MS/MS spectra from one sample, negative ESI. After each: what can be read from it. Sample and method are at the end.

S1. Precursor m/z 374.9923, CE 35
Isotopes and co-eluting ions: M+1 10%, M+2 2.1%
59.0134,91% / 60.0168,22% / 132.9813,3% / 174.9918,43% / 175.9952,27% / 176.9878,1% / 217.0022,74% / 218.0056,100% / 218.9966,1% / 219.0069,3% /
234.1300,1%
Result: No confident match or formula. It comes off at 608 s.

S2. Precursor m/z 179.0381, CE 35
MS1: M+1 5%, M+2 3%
59.0134,100% "C2H3O2-" / 68.9954,3% / 76.9698,1% / 78.9586,3% / 84.9903,2% / 92.0265,1% / 96.9691,3%
Result: Tentative composition C6H11O4S-. It comes off at 848 s.

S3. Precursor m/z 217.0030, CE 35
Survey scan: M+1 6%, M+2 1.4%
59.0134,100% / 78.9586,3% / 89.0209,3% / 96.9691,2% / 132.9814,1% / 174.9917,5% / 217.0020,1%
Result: No annotation. It comes off at 740 s.

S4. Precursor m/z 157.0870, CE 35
41.9981,5% / 57.0342,1% / 57.9754,1% / 59.0134,100% "C2H3O2-" / 61.0178,2% / 61.9881,2% / 75.0083,4% "C2H3O3-" / 76.9697,2% / 78.9586,7% / 96.9692,4% /
96.9759,4% / 112.9221,2% / 113.0968,2% / 157.0868,3% "C8H13O3- (precursor)"
Result: Likely formula C8H14O3 ([M-H]-, ion C8H13O3-). It comes off at 716 s.

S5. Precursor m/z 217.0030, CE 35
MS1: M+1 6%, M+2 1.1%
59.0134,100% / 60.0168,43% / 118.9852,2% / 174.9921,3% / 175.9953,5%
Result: Not annotated. It comes off at 637 s.

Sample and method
Source: Homo sapiens
Instrument: Thermo Orbitrap Fusion Lumos Tribrid
Preparation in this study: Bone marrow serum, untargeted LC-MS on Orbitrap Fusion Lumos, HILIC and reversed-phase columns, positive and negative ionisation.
Sample metadata: clinical group: leukemia, short-term responder to CD19 CAR T therapy; method: HILIC negative; time: day 28 after CAR T infusion; treatment: CD19 CAR T cell therapy; material: bone marrow serum
Title: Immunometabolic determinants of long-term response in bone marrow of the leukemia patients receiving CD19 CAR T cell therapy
